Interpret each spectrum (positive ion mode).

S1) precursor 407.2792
strong (>30%): 149.0232 [C8H5O3+]
medium (5-30%): 167.0344 [C8H7O4+] 279.1583 [C16H23O4+] 325.2146 407.2796 [C24H39O5+ precursor]
weak (<5%): 57.0734 69.0711 71.0868 121.0312 282.0491 347.1836
Annotation: C24H39O5+; most likely C24H38O5 as [M+H]+. No structure assigned. Class: Benzene and substituted derivatives. (p = 0.99). RT 2.1 min.

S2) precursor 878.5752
strong (>30%): 601.5178 [C39H69O4+]
medium (5-30%): 861.5456 [C45H82O13P+ loss of NH3] 878.5765 [C45H85NO13P+ precursor]
Annotation: C45H85NO13P+; most likely C45H81O13P as [M+NH4]+. No structure assigned. Class: Glycerophospholipids. (p = 1.00). RT 5.4 min.

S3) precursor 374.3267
strong (>30%): 247.2418 [C18H31+] 265.2524 [C18H33O+] 339.2896 [C21H39O3+ loss of H2O + NH3] 357.3002 [C21H41O4+ loss of NH3]
medium (5-30%): 69.0716 95.0860 [C7H11+] 121.1009 [C9H13+] 135.1164 [C10H15+] 149.1319 [C11H17+] 283.2625 [C18H35O2+ loss of C3H9NO2] 374.3259 [C21H44NO4+ precursor]
weak (<5%): 55.0569 67.0563 81.0711 [C6H9+] 83.0863 [C6H11+] 93.0705 97.1020 107.0860 109.1015 [C8H13+] 123.1162 137.1312 151.1480 163.1476 165.1631 177.1637
Annotation: [M+NH4]+ of MG 18:1, C21H40O4. (p = 0.91). RT 2.9 min.

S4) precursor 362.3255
strong (>30%): 327.2891 [C20H39O3+ loss of H2O + NH3] 345.2994 [C20H41O4+ loss of NH3]
medium (5-30%): 81.0710 [C6H9+] 95.0864 [C7H11+] 109.1018 [C8H13+] 235.2409 253.2511 271.2648 [C17H35O2+ loss of C3H9NO2] 362.3206
weak (<5%): 57.0724 67.0557 83.0866 [C6H11+] 97.1014 [C7H13+] 123.1177 [C9H15+] 137.1321 [C10H17+]
Annotation: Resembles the [M+NH4]+ spectrum of MG 16:0 (m/z 348.3108); the precursor differs by +CH2. 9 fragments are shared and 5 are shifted. Formula C20H40O4, [M+NH4]+. The scaffold is a hypothesis. RT 3.1 min.

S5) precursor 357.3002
strong (>30%): 247.2413 [C18H31+] 265.2528 [C18H33O+ loss of C3H8O3] 339.2882 [C21H39O3+ loss of H2O] 357.2988 [C21H41O4+ precursor]
medium (5-30%): 67.0559 69.0709 81.0717 83.0870 95.0873 97.1023 [C7H13+] 109.1015 [C8H13+] 121.1009 [C9H13+] 135.1168 [C10H15+] 149.1320 [C11H17+] 283.2628 [C18H35O2+ loss of C3H6O2]
weak (<5%): 55.0576 57.0720 71.0865 79.0569 93.0693 [C7H9+] 97.0650 [C6H9O+] 107.0862 [C8H11+] 111.1177 [C8H15+] 123.1166 [C9H15+] 125.0971 [C8H13O+] 137.1314 151.1458 163.1469 165.1661 177.1641 [C13H21+] 191.1822 195.1738 [C13H23O+]
Annotation: C21H40O4, seen as [M+H]+: MG 18:1. Belongs to monoacylglycerol. RT 3.0 min.

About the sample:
Organism or sample type: Homo sapiens
Run details: method: positive mode QTOF; material: cultured liver cells; strain: Huh-7
Study: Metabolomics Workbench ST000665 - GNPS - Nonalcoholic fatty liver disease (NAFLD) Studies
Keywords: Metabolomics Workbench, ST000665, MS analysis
